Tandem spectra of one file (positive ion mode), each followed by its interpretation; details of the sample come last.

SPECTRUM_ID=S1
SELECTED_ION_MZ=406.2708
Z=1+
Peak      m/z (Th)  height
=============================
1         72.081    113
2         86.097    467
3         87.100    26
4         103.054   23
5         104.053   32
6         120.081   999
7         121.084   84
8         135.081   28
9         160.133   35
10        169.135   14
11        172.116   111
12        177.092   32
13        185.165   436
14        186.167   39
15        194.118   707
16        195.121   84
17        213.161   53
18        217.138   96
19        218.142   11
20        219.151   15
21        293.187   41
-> C22H36N3O4+; most likely C22H35N3O4 as [M+H]+. No structure assigned. Retention 4.4 min.
Possible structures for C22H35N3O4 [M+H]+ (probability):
  CCOC(=O)C(Cc1ccccc1)NC(=O)C(NC(=O)C(N)CC(C)C)C(C)C (in silico) 16%
  CCOC(=O)C(Cc1ccccc1)NC(=O)C(NC(=O)C(N)C(C)CC)C(C)C (in silico) 5%
  other 79%
Peak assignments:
  72.081: C4H10N+
  86.097: C5H12N+
  185.165: C10H21N2O+
  194.118: C11H16NO2+
  213.161: C11H21N2O2+
  293.187: C16H25N2O3+

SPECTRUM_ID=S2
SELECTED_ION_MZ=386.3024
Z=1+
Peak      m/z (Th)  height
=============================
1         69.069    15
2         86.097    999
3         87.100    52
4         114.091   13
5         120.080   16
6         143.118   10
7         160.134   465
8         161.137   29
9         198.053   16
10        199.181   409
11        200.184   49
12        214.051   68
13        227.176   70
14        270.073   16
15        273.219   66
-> C20H40N3O4+; most likely C20H39N3O4 as [M+H]+. No structure assigned. Class: Polypeptides. Retention 4.4 min.
Peak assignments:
  86.097: C5H12N+
  160.134: C8H18NO2+
  199.181: C11H23N2O+
  227.176: C12H23N2O2+
  273.219: C14H29N2O3+

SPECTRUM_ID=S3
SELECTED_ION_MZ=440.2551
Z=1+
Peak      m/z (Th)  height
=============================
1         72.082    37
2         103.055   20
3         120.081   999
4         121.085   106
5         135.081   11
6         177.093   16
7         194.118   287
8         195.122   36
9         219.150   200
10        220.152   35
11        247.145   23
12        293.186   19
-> C25H34N3O4+; most likely C25H33N3O4 as [M+H]+. No structure assigned. Retention 4.6 min.
Possible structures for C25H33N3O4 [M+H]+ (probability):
  CCOC(=O)C(Cc1ccccc1)NC(=O)C(NC(=O)C(N)Cc1ccccc1)C(C)C (in silico) 20%
  other 80%
Peak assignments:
  194.118: C11H16NO2+
  219.150: C13H19N2O+

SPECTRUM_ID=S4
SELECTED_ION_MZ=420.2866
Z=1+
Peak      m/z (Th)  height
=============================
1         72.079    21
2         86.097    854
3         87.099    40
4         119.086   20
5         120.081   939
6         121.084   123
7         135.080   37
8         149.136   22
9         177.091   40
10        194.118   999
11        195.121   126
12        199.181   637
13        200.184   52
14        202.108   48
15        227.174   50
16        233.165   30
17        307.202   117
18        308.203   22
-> C23H38N3O4+; most likely C23H37N3O4 as [M+H]+. No structure assigned. Class: Polypeptides. Retention 4.6 min.
Possible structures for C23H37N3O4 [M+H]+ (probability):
  CCOC(=O)C(Cc1ccccc1)NC(=O)C(CC(C)C)NC(=O)C(N)CC(C)C (in silico) 11%
  CCOC(=O)C(Cc1ccccc1)NC(=O)C(CC(C)C)NC(=O)C(N)C(C)CC (in silico) 4%
  other 85%
Peak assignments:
  86.097: C5H12N+
  177.091: C11H13O2+
  194.118: C11H16NO2+
  199.181: C11H23N2O+
  202.108: C9H16NO4+
  307.202: C17H27N2O3+

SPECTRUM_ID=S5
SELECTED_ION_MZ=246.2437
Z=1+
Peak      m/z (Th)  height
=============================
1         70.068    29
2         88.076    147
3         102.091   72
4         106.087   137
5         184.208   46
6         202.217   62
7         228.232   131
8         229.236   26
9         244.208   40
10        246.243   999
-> Composition C14H32NO2+; not identified further. Retention 4.6 min.
Peak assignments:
  202.217: C12H28NO+
  228.232: C14H30NO+
  246.243: C14H32NO2+ precursor

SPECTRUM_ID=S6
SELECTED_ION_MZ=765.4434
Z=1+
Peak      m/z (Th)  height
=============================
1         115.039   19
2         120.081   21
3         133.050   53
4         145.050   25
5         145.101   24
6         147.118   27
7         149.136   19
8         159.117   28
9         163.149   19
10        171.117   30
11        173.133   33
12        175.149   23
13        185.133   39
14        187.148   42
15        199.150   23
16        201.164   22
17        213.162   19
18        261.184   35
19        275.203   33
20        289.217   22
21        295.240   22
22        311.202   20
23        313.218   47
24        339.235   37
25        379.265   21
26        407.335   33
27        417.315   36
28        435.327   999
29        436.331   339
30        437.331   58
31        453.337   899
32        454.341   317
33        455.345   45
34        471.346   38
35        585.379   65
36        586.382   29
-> Composition C41H65O13+; not identified further. Retention 4.7 min.
Peak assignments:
  133.050: C5H9O4+
  187.148: C14H19+
  313.218: C21H29O2+
  435.327: C30H43O2+
  453.337: C30H45O3+
  585.379: C35H53O7+

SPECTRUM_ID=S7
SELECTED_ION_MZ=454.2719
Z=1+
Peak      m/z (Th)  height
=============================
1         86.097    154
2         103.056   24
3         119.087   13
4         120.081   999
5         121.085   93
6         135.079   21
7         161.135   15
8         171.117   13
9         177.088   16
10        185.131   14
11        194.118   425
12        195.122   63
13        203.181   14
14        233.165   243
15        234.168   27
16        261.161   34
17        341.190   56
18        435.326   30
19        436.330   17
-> C26H36N3O4+; most likely C26H35N3O4 as [M+H]+. No structure assigned. Retention 4.8 min.
Possible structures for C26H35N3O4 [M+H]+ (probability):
  CCOC(=O)C(Cc1ccccc1)NC(=O)C(CC(C)C)NC(=O)C(N)Cc1ccccc1 (in silico) 9%
  CCOC(=O)C(Cc1ccccc1)NC(=O)C(NC(=O)C(N)Cc1ccccc1)C(C)CC (in silico) 4%
  other 87%
Peak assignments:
  86.097: C5H12N+
  194.118: C11H16NO2+
  233.165: C14H21N2O+
  341.190: C25H25O+

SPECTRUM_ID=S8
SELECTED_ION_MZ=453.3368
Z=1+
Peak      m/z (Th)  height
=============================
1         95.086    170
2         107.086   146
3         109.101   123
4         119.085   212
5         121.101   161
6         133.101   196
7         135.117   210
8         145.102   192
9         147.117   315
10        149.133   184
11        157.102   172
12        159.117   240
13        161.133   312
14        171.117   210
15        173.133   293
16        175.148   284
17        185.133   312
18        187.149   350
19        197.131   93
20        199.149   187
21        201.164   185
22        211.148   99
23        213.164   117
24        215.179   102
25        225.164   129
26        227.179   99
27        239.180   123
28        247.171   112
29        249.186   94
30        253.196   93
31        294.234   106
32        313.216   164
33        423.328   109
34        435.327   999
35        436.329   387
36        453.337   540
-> Composition C30H45O3+; not identified further. Retention 5.0 min.
Peak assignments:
  95.086: C7H11+
  107.086: C8H11+
  109.101: C8H13+
  119.085: C9H11+
  121.101: C9H13+
  133.101: C10H13+
  135.117: C10H15+
  145.102: C11H13+
  147.117: C11H15+
  149.133: C11H17+
  157.102: C12H13+
  159.117: C12H15+
  161.133: C12H17+
  171.117: C13H15+
  173.133: C13H17+
  175.148: C13H19+
  185.133: C14H17+
  187.149: C14H19+
  199.149: C15H19+
  201.164: C15H21+
  211.148: C16H19+
  213.164: C16H21+
  215.179: C16H23+
  225.164: C17H21+
  227.179: C17H23+
  239.180: C18H23+
  247.171: C16H23O2+
  249.186: C16H25O2+
  253.196: C19H25+
  294.234: C22H30+•
  313.216: C21H29O2+
  423.328: C29H43O2+
  435.327: C30H43O2+
  453.337: C30H45O3+ precursor

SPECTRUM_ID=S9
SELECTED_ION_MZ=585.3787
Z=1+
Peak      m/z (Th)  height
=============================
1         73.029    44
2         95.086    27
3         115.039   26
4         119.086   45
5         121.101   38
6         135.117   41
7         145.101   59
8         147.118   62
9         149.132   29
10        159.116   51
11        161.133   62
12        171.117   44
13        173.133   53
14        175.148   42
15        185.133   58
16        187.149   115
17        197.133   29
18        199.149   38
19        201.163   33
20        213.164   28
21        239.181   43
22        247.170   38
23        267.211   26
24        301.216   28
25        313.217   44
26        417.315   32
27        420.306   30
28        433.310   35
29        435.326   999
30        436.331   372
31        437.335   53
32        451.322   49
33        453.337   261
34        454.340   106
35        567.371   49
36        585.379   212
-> Composition C35H53O7+; not identified further. Retention 5.0 min.
Peak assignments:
  73.029: C3H5O2+
  119.086: C9H11+
  135.117: C10H15+
  145.101: C11H13+
  147.118: C11H15+
  159.116: C12H15+
  161.133: C12H17+
  171.117: C13H15+
  173.133: C13H17+
  175.148: C13H19+
  185.133: C14H17+
  187.149: C14H19+
  239.181: C18H23+
  313.217: C21H29O2+
  435.326: C30H43O2+
  451.322: C30H43O3+
  453.337: C30H45O3+
  567.371: C35H51O6+
  585.379: C35H53O7+ precursor

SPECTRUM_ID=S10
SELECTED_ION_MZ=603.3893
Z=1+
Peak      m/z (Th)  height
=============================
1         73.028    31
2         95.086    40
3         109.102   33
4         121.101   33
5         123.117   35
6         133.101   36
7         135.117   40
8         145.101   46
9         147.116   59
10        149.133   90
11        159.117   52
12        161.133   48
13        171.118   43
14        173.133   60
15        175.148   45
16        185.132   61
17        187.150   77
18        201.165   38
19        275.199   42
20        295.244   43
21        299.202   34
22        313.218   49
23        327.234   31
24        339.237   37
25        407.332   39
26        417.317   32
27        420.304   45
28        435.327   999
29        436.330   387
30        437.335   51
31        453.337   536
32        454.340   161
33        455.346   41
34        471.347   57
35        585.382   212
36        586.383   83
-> Composition C35H55O8+; not identified further. Retention 5.0 min.
Peak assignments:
  95.086: C7H11+
  145.101: C11H13+
  149.133: C11H17+
  159.117: C12H15+
  161.133: C12H17+
  173.133: C13H17+
  175.148: C13H19+
  295.244: C22H31+
  435.327: C30H43O2+
  453.337: C30H45O3+
  471.347: C30H47O4+
  585.382: C35H53O7+

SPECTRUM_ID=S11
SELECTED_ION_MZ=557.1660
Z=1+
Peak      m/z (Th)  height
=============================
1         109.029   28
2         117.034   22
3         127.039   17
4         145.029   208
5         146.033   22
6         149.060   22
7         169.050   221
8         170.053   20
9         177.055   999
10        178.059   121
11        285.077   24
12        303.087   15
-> Composition C28H29O12+; not identified further. Retention 5.2 min.
Peak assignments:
  145.029: C9H5O2+
  169.050: C8H9O4+
  177.055: C10H9O3+

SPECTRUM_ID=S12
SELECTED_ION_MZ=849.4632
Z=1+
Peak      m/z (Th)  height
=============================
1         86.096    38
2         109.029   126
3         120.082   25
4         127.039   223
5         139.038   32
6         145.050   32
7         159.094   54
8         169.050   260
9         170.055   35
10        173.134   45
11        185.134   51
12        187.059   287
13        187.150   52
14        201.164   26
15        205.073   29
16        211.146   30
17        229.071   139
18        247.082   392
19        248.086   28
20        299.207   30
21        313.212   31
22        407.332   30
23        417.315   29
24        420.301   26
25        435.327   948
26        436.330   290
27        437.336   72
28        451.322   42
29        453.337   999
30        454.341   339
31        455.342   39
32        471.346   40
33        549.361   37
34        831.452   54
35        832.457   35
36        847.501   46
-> Composition C45H69O15+; not identified further. Class: Steroids and steroid derivatives. Retention 5.3 min.
Peak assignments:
  109.029: C6H5O2+
  127.039: C6H7O3+
  169.050: C8H9O4+
  173.134: C13H17+
  229.071: C10H13O6+
  247.082: C10H15O7+
  435.327: C30H43O2+
  451.322: C30H43O3+
  453.337: C30H45O3+
  831.452: C45H67O14+

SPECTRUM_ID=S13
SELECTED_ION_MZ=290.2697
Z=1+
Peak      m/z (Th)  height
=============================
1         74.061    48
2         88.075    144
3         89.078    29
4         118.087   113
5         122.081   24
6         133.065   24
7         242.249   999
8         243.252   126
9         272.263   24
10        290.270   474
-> Composition C16H36NO3+; not identified further. Class: Organonitrogen compounds. Retention 5.4 min.
Peak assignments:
  74.061: C3H8NO+
  88.075: C4H10NO+
  118.087: C5H12NO2+
  242.249: C15H32NO+
  290.270: C16H36NO3+ precursor

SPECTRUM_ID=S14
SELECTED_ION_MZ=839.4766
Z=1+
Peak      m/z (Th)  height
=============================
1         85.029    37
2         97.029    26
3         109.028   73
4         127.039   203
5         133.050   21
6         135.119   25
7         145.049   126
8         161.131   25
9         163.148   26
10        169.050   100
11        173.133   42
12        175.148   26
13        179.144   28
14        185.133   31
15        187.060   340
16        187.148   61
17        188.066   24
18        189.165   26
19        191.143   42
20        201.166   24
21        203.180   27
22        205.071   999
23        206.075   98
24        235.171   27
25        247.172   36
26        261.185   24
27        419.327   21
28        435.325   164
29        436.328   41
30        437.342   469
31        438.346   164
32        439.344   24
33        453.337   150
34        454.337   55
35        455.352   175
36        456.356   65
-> C44H71O15+; most likely C44H70O15 as [M+H]+. No structure assigned. Class: Prenol lipids. Retention 5.6 min.
Peak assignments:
  109.028: C6H5O2+
  127.039: C6H7O3+
  145.049: C6H9O4+
  169.050: C8H9O4+
  173.133: C13H17+
  187.060: C8H11O5+
  187.148: C14H19+
  191.143: C13H19O+
  205.071: C8H13O6+
  435.325: C30H43O2+
  437.342: C30H45O2+
  453.337: C30H45O3+
  455.352: C30H47O3+

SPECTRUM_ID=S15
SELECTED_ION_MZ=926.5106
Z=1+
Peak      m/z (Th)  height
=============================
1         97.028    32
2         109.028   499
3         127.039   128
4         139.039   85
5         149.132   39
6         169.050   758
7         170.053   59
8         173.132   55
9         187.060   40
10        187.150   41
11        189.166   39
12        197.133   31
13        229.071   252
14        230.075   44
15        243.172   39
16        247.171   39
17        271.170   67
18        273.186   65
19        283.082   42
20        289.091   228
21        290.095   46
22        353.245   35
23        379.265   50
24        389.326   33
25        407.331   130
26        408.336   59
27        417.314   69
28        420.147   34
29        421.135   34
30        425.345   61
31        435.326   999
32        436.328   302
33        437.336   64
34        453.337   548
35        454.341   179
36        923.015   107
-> C47H76NO17+; most likely C47H72O17 as [M+NH4]+. No structure assigned. Retention 5.7 min.
Peak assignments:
  109.028: C6H5O2+
  127.039: C6H7O3+
  139.039: C7H7O3+
  169.050: C8H9O4+
  173.132: C13H17+
  187.150: C14H19+
  229.071: C10H13O6+
  271.170: C18H23O2+
  273.186: C18H25O2+
  283.082: C13H15O7+
  289.091: C12H17O8+
  379.265: C26H35O2+
  407.331: C29H43O+
  435.326: C30H43O2+
  453.337: C30H45O3+

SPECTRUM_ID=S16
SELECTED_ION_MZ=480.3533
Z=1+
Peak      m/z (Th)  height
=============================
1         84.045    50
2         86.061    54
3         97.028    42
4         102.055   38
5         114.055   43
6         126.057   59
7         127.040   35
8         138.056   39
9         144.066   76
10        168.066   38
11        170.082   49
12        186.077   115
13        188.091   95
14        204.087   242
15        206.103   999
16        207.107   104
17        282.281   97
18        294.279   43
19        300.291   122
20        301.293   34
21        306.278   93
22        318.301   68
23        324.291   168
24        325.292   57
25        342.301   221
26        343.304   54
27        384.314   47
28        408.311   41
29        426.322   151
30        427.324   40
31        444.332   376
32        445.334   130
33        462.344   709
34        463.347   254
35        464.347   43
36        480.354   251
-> C24H50NO8+; most likely C24H49NO8 as [M+H]+. No structure assigned. Retention 5.8 min.
Peak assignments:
  84.045: C4H6NO+
  86.061: C4H8NO+
  97.028: C5H5O2+
  114.055: C5H8NO2+
  144.066: C6H10NO3+
  170.082: C8H12NO3+
  186.077: C8H12NO4+
  204.087: C8H14NO5+
  206.103: C8H16NO5+
  300.291: C18H38NO2+
  318.301: C18H40NO3+
  342.301: C20H40NO3+
  408.311: C24H42NO4+
  426.322: C24H44NO5+
  444.332: C24H46NO6+
  462.344: C24H48NO7+
  480.354: C24H50NO8+ precursor

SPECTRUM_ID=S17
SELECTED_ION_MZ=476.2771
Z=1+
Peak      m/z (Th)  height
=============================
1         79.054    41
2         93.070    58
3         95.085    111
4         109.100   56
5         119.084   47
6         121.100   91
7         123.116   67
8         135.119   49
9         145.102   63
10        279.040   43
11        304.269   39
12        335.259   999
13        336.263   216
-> Level 3: LPE 18:3 | C23H42NO7P | [M+H]+. Double-bond position and branching are not determined. Retention 6.0 min.
Peak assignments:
  79.054: C6H7+
  93.070: C7H9+
  95.085: C7H11+
  145.102: C11H13+
  335.259: C21H35O3+

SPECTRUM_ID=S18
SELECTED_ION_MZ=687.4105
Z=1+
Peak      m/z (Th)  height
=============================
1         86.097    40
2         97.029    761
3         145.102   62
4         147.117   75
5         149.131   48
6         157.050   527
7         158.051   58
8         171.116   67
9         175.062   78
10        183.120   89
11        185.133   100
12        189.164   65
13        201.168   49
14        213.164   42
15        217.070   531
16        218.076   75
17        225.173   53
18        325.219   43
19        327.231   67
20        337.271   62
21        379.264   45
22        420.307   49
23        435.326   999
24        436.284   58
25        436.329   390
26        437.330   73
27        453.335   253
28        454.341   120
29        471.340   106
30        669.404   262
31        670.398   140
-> Composition C39H59O10+; not identified further. Retention 6.1 min.
Peak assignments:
  97.029: C5H5O2+
  145.102: C11H13+
  147.117: C11H15+
  157.050: C7H9O4+
  185.133: C14H17+
  189.164: C14H21+
  213.164: C16H21+
  379.264: C26H35O2+
  435.326: C30H43O2+
  453.335: C30H45O3+
  669.404: C39H57O9+

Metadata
Source given for the study: food metagenome
Mass spectrometer: maXis
Preparation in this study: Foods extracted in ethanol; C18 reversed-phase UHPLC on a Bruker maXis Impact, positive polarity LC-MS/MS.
This injection: dose: 1x dilution; material: food; method: C18 RP-UHPLC, positive mode, maXis Impact; extract: ethanol
Project: FOOD Project - Plate 1
